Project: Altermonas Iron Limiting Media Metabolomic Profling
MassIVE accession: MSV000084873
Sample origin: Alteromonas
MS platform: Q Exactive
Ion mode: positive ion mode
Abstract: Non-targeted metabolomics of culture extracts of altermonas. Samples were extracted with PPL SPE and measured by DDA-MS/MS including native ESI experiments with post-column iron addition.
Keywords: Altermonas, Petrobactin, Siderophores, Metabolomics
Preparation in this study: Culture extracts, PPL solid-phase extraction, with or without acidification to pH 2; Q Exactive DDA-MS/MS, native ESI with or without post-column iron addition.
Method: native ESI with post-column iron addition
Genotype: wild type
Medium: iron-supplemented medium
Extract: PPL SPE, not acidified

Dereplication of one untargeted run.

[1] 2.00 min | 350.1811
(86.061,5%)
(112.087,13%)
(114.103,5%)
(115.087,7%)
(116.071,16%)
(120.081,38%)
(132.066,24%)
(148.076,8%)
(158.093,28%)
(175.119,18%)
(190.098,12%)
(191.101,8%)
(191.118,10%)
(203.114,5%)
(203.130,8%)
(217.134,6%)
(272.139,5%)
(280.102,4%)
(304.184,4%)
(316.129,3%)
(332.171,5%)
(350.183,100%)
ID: Ion C16H24N5O4+, likely [M+H]+ of C16H23N5O4; structure open. Likely class: Carboxylic acids and derivatives.
Assigned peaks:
  350.183 precursor
  332.171 C16H22N5O3+ (loss of H2O)
  272.139 C15H18N3O2+ (loss of CH6N2O2)
  217.134 C13H17N2O+
  203.130 C11H15N4+
  203.114 C7H15N4O3+
  191.118 C11H15N2O+
  190.098 C10H12N3O+
  175.119 C6H15N4O2+
  158.093 C6H12N3O2+
  148.076 C9H10NO+
  132.066 C5H10NO3+
  120.081 C8H10N+
  116.071 C5H10NO2+
  115.087 C5H11N2O+
  114.103 C5H12N3+
  112.087 C5H10N3+
  86.061 C4H8NO+

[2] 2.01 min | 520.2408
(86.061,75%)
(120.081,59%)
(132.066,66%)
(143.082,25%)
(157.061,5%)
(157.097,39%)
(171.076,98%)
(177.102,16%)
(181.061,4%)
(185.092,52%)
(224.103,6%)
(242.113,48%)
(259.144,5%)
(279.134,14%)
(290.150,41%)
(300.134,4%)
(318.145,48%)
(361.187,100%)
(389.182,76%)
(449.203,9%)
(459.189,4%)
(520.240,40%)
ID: Ion C24H34N5O8+, likely [M+H]+ of C24H33N5O8; structure open.
Assigned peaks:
  520.240 precursor
  449.203 C21H29N4O7+ (loss of C3H5NO)
  389.182 C19H25N4O5+
  318.145 C16H20N3O4+
  290.150 C15H20N3O3+
  279.134 C14H19N2O4+
  259.144 C15H19N2O2+
  242.113 C10H16N3O4+
  224.103 C10H14N3O3+
  185.092 C8H13N2O3+
  177.102 C10H13N2O+
  171.076 C7H11N2O3+
  157.097 C7H13N2O2+
  157.061 C6H9N2O3+
  143.082 C6H11N2O2+
  132.066 C5H10NO3+
  120.081 C8H10N+
  86.061 C4H8NO+
Ranked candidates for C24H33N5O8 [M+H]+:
  17% CC(N)C(=O)N1CC(O)CC1C(=O)NCC(=O)NC(Cc1ccccc1)C(=O)N1CC(O)CC1C(=O)O (in silico)
  83% something else

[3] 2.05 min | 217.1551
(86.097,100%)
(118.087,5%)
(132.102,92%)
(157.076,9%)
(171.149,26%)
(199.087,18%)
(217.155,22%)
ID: Ion C10H21N2O3+, likely [M+H]+ of C10H20N2O3; structure open.
Assigned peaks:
  217.155 precursor
  171.149 C9H19N2O+ (loss of CH2O2)
  132.102 C6H14NO2+ (loss of C4H7NO)
  118.087 C5H12NO2+ (loss of C5H9NO)
  86.097 C5H12N+

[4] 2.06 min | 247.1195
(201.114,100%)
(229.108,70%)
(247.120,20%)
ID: C12H15N4O2+ fits the precursor and fragments; [M+H]+ of C12H14N4O2. Structure not assigned.
Assigned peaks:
  247.120 precursor
  229.108 C12H13N4O+ (loss of H2O)
  201.114 C11H13N4+ (loss of CH2O2)

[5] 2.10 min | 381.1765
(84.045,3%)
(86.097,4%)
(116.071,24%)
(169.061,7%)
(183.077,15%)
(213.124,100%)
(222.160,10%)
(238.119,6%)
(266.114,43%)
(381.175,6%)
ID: Ion C17H25N4O6+, likely [M+H]+ of C17H24N4O6; structure open.
Assigned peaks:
  381.175 precursor
  266.114 C12H16N3O4+
  238.119 C11H16N3O3+
  222.160 C12H20N3O+
  213.124 C10H17N2O3+
  183.077 C8H11N2O3+
  169.061 C7H9N2O3+
  116.071 C5H10NO2+
Ranked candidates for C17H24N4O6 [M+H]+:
  19% O=C1CCC(C(=O)NCC(=O)N2CCCC2C(=O)N2CCCC2C(=O)O)N1 (in silico)
  81% something else

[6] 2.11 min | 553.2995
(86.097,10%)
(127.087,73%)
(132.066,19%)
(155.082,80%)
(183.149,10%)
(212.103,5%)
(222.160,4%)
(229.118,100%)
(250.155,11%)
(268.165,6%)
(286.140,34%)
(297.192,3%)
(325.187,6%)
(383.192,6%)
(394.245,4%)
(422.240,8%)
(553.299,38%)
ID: Ion C25H41N6O8+, likely [M+H]+ of C25H40N6O8; structure open.
Assigned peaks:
  553.299 precursor
  422.240 C20H32N5O5+
  383.192 C17H27N4O6+
  286.140 C12H20N3O5+
  268.165 C13H22N3O3+
  250.155 C13H20N3O2+
  229.118 C10H17N2O4+
  212.103 C9H14N3O3+
  183.149 C10H19N2O+
  155.082 C7H11N2O2+
  132.066 C5H10NO3+
  127.087 C6H11N2O+
  86.097 C5H12N+

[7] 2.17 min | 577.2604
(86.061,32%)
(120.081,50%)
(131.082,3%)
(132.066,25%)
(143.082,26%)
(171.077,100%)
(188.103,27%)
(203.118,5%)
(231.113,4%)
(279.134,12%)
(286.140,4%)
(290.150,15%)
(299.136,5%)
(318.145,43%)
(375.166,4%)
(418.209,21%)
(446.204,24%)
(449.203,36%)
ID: Ion C26H37N6O9+, likely [M+H]+ of C26H36N6O9; structure open.
Assigned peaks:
  449.203 C21H29N4O7+
  446.204 C21H28N5O6+
  318.145 C16H20N3O4+
  299.136 C12H19N4O5+
  290.150 C15H20N3O3+
  279.134 C14H19N2O4+
  203.118 C12H15N2O+
  188.103 C7H14N3O3+
  171.077 C7H11N2O3+
  143.082 C6H11N2O2+
  132.066 C5H10NO3+
  120.081 C8H10N+
  86.061 C4H8NO+

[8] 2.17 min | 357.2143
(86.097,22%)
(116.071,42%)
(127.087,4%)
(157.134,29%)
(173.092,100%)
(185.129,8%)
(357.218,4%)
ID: Ion C16H29N4O5+, likely [M+H]+ of C16H28N4O5; structure open.
Assigned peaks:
  185.129 C9H17N2O2+
  173.092 C7H13N2O3+
  157.134 C8H17N2O+
  127.087 C6H11N2O+
  116.071 C5H10NO2+
  86.097 C5H12N+
Ranked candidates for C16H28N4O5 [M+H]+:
  10% CC(C)CC(NC(=O)C(C)N)C(=O)NCC(=O)N1CCCC1C(=O)O (in silico)
  90% something else

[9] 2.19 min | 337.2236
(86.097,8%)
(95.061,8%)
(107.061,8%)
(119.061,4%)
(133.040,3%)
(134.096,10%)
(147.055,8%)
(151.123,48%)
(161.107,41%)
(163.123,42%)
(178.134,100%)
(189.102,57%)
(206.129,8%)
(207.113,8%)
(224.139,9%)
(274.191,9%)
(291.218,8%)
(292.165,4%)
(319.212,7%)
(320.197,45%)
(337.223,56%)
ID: Ion C17H29N4O3+, likely [M+H]+ of C17H28N4O3; structure open.
Assigned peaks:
  337.223 precursor
  320.197 C17H26N3O3+ (loss of NH3)
  319.212 C17H27N4O2+ (loss of H2O)
  291.218 C16H27N4O+ (loss of CH2O2)
  274.191 C16H24N3O+ (loss of CH5NO2)
  224.139 C11H18N3O2+
  207.113 C11H15N2O2+
  206.129 C11H16N3O+
  189.102 C11H13N2O+
  178.134 C10H16N3+
  163.123 C10H15N2+
  161.107 C10H13N2+
  151.123 C9H15N2+
  147.055 C8H7N2O+
  134.096 C9H12N+
  107.061 C6H7N2+
  95.061 C5H7N2+
  86.097 C5H12N+

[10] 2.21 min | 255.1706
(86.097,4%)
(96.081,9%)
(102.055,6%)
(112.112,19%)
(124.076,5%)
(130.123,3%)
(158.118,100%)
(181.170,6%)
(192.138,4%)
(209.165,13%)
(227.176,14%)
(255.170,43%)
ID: Ion C13H23N2O3+, likely [M+H]+ of C13H22N2O3; structure open. Likely class: Carboxylic acids and derivatives.
Assigned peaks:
  255.170 precursor
  227.176 C12H23N2O2+ (loss of CO)
  209.165 C12H21N2O+ (loss of CH2O2)
  192.138 C12H18NO+ (loss of CH5NO2)
  181.170 C11H21N2+ (loss of C2H2O3)
  158.118 C8H16NO2+ (loss of C5H7NO)
  124.076 C7H10NO+
  112.112 C7H14N+
  102.055 C4H8NO2+
  96.081 C6H10N+

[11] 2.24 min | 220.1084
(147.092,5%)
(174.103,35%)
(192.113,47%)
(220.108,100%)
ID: Composition C11H14N3O2+; not identified further.
Assigned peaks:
  220.108 precursor
  192.113 C10H14N3O+ (loss of CO)
  174.103 C10H12N3+ (loss of CH2O2)
  147.092 C9H11N2+ (loss of C2H3NO2)

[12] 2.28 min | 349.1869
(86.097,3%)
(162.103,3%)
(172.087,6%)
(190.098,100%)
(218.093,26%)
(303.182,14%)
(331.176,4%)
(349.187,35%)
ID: Ion formula probably C17H25N4O4+. Likely class: Carboxylic acids and derivatives.
Assigned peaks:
  349.187 precursor
  303.182 C16H23N4O2+ (loss of CH2O2)
  218.093 C11H12N3O2+
  190.098 C10H12N3O+
  172.087 C10H10N3+

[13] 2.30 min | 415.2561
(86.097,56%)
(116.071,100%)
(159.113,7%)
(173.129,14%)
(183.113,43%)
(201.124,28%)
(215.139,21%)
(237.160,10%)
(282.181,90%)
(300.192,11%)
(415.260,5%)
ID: Ion C19H35N4O6+, likely [M+H]+ of C19H34N4O6; structure open.
Assigned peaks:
  415.260 precursor
  300.192 C14H26N3O4+
  282.181 C14H24N3O3+
  237.160 C13H21N2O2+
  215.139 C10H19N2O3+
  201.124 C9H17N2O3+
  183.113 C9H15N2O2+
  173.129 C8H17N2O2+
  159.113 C7H15N2O2+
  116.071 C5H10NO2+
  86.097 C5H12N+
Ranked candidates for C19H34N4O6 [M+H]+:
  16% CCC(C)C(N)C(=O)NC(CO)C(=O)NC(C(=O)N1CCCC1C(=O)O)C(C)C (in silico)
  84% something else

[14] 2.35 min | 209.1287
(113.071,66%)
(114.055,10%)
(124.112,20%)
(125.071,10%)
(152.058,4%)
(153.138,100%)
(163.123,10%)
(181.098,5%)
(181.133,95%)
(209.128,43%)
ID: Composition C11H17N2O2+; not identified further.
Assigned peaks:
  209.128 precursor
  181.133 C10H17N2O+ (loss of CO)
  181.098 C9H13N2O2+ (loss of C2H4)
  163.123 C10H15N2+ (loss of CH2O2)
  153.138 C9H17N2+ (loss of C2O2)
  125.071 C6H9N2O+ (loss of C5H8O)
  124.112 C8H14N+ (loss of C3H3NO2)
  114.055 C5H8NO2+ (loss of C6H9N)
  113.071 C5H9N2O+ (loss of C6H8O)

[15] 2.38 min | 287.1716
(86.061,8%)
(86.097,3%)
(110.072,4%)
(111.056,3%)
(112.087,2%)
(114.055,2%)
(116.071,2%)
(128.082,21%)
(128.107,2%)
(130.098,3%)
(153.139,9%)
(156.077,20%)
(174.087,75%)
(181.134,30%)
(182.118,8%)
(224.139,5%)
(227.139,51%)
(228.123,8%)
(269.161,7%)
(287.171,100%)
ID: Ion C12H23N4O4+, likely [M+H]+ of C12H22N4O4; structure open. Likely class: Carboxylic acids and derivatives.
Assigned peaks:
  287.171 precursor
  269.161 C12H21N4O3+ (loss of H2O)
  228.123 C11H18NO4+ (loss of CH5N3)
  227.139 C11H19N2O3+ (loss of CH4N2O)
  224.139 C11H18N3O2+ (loss of CH5NO2)
  182.118 C10H16NO2+
  181.134 C10H17N2O+
  174.087 C6H12N3O3+
  156.077 C6H10N3O2+
  153.139 C9H17N2+
  128.082 C5H10N3O+
  111.056 C5H7N2O+
  110.072 C5H8N3+
  86.097 C5H12N+
  86.061 C4H8NO+

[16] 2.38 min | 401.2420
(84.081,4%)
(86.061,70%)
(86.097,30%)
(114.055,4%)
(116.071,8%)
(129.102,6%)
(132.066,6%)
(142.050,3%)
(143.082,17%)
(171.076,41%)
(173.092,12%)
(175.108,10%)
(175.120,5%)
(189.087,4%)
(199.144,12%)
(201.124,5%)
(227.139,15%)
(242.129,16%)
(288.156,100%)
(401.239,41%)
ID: Ion C18H33N4O6+, likely [M+H]+ of C18H32N4O6; structure open.
Assigned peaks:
  401.239 precursor
  288.156 C12H22N3O5+
  227.139 C11H19N2O3+
  201.124 C9H17N2O3+
  199.144 C10H19N2O2+
  189.087 C7H13N2O4+
  175.120 C6H15N4O2+
  175.108 C7H15N2O3+
  173.092 C7H13N2O3+
  171.076 C7H11N2O3+
  143.082 C6H11N2O2+
  132.066 C5H10NO3+
  129.102 C6H13N2O+
  116.071 C5H10NO2+
  114.055 C5H8NO2+
  86.097 C5H12N+
  86.061 C4H8NO+

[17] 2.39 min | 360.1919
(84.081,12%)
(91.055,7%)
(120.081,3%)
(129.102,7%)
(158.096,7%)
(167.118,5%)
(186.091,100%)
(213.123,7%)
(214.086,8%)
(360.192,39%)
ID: Ion formula probably C19H26N3O4+.
Assigned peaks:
  360.192 precursor
  214.086 C13H12NO2+
  213.123 C10H17N2O3+
  186.091 C12H12NO+
  167.118 C9H15N2O+
  158.096 C11H12N+
  129.102 C6H13N2O+
  91.055 C7H7+
  84.081 C5H10N+

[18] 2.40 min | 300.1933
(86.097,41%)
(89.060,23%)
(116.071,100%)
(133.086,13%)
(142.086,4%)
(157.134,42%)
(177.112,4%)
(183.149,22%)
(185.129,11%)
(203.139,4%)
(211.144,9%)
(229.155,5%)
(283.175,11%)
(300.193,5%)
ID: Ion C14H26N3O4+, likely [M+H]+ of C14H25N3O4; structure open.
Assigned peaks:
  300.193 precursor
  229.155 C11H21N2O3+ (loss of C3H5NO)
  211.144 C11H19N2O2+ (loss of C3H7NO2)
  203.139 C9H19N2O3+ (loss of C5H7NO)
  185.129 C9H17N2O2+
  183.149 C10H19N2O+
  157.134 C8H17N2O+
  116.071 C5H10NO2+
  86.097 C5H12N+

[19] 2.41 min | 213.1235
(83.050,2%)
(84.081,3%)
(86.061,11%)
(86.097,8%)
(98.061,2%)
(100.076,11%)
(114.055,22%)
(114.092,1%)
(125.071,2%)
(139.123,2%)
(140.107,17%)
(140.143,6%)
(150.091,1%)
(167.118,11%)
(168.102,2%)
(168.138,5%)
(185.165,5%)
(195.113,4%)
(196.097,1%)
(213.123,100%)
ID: Composition C10H17N2O3+; not identified further.
Assigned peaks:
  213.123 precursor
  196.097 C10H14NO3+ (loss of NH3)
  195.113 C10H15N2O2+ (loss of H2O)
  168.102 C9H14NO2+ (loss of CH3NO)
  167.118 C9H15N2O+ (loss of CH2O2)
  150.091 C9H12NO+ (loss of CH5NO2)
  140.107 C8H14NO+ (loss of C2H3NO2)
  139.123 C8H15N2+ (loss of C2H2O3)
  125.071 C6H9N2O+ (loss of C4H8O2)
  114.092 C6H12NO+ (loss of C4H5NO2)
  114.055 C5H8NO2+ (loss of C5H9NO)
  100.076 C5H10NO+
  98.061 C5H8NO+
  86.097 C5H12N+
  86.061 C4H8NO+
  84.081 C5H10N+
  83.050 C5H7O+
Ranked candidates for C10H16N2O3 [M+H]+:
  18% CC(C)C1NC(=O)C2CC(O)CN2C1=O
  9% CC(C)C1NC(=O)C2C(O)CCN2C1=O
  5% staphyloamide B, CC(C)C1NC(=O)C2(O)CCCN2C1=O
  4% CC(C)C1N=C(O)C2CCC(O)N2C1=O (in silico)
  64% something else

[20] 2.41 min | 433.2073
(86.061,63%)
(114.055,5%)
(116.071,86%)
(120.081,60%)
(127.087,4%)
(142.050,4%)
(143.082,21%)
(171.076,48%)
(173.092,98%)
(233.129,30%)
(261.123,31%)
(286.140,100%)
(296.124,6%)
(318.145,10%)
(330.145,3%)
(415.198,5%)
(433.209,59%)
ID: Ion C21H29N4O6+, likely [M+H]+ of C21H28N4O6; structure open.
Assigned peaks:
  433.209 precursor
  415.198 C21H27N4O5+ (loss of H2O)
  318.145 C16H20N3O4+
  296.124 C13H18N3O5+
  286.140 C12H20N3O5+
  261.123 C14H17N2O3+
  233.129 C13H17N2O2+
  173.092 C7H13N2O3+
  171.076 C7H11N2O3+
  143.082 C6H11N2O2+
  142.050 C6H8NO3+
  120.081 C8H10N+
  116.071 C5H10NO2+
  114.055 C5H8NO2+
  86.061 C4H8NO+
Ranked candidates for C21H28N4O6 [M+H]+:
  22% NC(Cc1ccccc1)C(=O)N1CC(O)CC1C(=O)NCC(=O)N1CCCC1C(=O)O (in silico)
  78% something else

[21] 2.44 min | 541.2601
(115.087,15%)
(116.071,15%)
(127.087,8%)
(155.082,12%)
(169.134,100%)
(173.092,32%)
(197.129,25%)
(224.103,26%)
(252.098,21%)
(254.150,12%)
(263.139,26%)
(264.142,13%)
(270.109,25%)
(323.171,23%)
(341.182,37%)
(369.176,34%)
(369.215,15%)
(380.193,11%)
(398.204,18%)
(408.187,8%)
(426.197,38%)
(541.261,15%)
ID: Ion C23H37N6O9+, likely [M+H]+ of C23H36N6O9; structure open.
Assigned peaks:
  541.261 precursor
  426.197 C18H28N5O7+
  398.204 C17H28N5O6+
  369.176 C16H25N4O6+
  270.109 C11H16N3O5+
  263.139 C14H19N2O3+
  254.150 C12H20N3O3+
  252.098 C11H14N3O4+
  224.103 C10H14N3O3+
  197.129 C10H17N2O2+
  173.092 C7H13N2O3+
  169.134 C9H17N2O+
  155.082 C7H11N2O2+
  127.087 C6H11N2O+
  116.071 C5H10NO2+
  115.087 C5H11N2O+

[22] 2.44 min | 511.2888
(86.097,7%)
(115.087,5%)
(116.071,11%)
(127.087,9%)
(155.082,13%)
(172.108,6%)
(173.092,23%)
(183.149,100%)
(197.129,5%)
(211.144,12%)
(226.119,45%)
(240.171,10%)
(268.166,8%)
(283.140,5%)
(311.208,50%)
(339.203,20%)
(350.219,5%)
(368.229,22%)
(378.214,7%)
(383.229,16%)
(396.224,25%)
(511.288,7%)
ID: Ion C23H39N6O7+, likely [M+H]+ of C23H38N6O7; structure open. Likely class: Polypeptides.
Assigned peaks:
  511.288 precursor
  396.224 C18H30N5O5+
  383.229 C18H31N4O5+
  378.214 C18H28N5O4+
  368.229 C17H30N5O4+
  339.203 C16H27N4O4+
  283.140 C12H19N4O4+
  268.166 C13H22N3O3+
  240.171 C12H22N3O2+
  226.119 C10H16N3O3+
  211.144 C11H19N2O2+
  197.129 C10H17N2O2+
  183.149 C10H19N2O+
  173.092 C7H13N2O3+
  172.108 C7H14N3O2+
  155.082 C7H11N2O2+
  127.087 C6H11N2O+
  116.071 C5H10NO2+
  115.087 C5H11N2O+
  86.097 C5H12N+

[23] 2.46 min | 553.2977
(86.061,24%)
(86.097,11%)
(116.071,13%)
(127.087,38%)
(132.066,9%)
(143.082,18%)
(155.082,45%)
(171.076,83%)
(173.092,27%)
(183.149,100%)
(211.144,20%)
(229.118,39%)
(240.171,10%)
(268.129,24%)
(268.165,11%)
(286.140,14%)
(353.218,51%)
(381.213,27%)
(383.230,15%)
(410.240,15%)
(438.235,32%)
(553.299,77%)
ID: Ion C25H41N6O8+, likely [M+H]+ of C25H40N6O8; structure open.
Assigned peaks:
  553.299 precursor
  438.235 C20H32N5O6+
  410.240 C19H32N5O5+
  383.230 C18H31N4O5+
  381.213 C18H29N4O5+
  286.140 C12H20N3O5+
  268.165 C13H22N3O3+
  268.129 C12H18N3O4+
  240.171 C12H22N3O2+
  229.118 C10H17N2O4+
  211.144 C11H19N2O2+
  183.149 C10H19N2O+
  173.092 C7H13N2O3+
  171.076 C7H11N2O3+
  155.082 C7H11N2O2+
  143.082 C6H11N2O2+
  132.066 C5H10NO3+
  127.087 C6H11N2O+
  116.071 C5H10NO2+
  86.097 C5H12N+
  86.061 C4H8NO+

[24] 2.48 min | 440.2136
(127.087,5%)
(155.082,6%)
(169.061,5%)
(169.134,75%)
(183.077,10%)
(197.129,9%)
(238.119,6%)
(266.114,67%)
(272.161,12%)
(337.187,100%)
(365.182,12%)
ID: Ion C19H30N5O7+, likely [M+H]+ of C19H29N5O7; structure open.
Assigned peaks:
  365.182 C17H25N4O5+ (loss of C2H5NO2)
  337.187 C16H25N4O4+
  272.161 C12H22N3O4+
  266.114 C12H16N3O4+
  238.119 C11H16N3O3+
  197.129 C10H17N2O2+
  183.077 C8H11N2O3+
  169.134 C9H17N2O+
  169.061 C7H9N2O3+
  155.082 C7H11N2O2+
  127.087 C6H11N2O+
Ranked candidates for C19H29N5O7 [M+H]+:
  22% CC(C)C(NC(=O)C1CCCN1C(=O)CNC(=O)C1CCC(=O)N1)C(=O)NCC(=O)O (in silico)
  78% something else

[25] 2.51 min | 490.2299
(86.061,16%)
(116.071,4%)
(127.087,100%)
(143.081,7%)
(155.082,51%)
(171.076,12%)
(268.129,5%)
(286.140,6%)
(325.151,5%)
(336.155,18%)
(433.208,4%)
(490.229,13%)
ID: Ion C23H32N5O7+, likely [M+H]+ of C23H31N5O7; structure open.
Assigned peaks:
  490.229 precursor
  433.208 C21H29N4O6+ (loss of C2H3NO)
  336.155 C16H22N3O5+
  325.151 C14H21N4O5+
  286.140 C12H20N3O5+
  268.129 C12H18N3O4+
  171.076 C7H11N2O3+
  155.082 C7H11N2O2+
  143.081 C6H11N2O2+
  127.087 C6H11N2O+
  86.061 C4H8NO+
Ranked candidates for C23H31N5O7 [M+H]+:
  49% Gly-Phe-Hyp-Gly-Pro, NCC(=O)NC(Cc1ccccc1)C(=O)N1CC(O)CC1C(=O)NCC(=O)N1CCCC1C(=O)O
  6% NCC(=O)N1CCCC1C(=O)N1CC(O)CC1C(=O)NCC(=O)NC(Cc1ccccc1)C(=O)O (in silico)
  45% something else
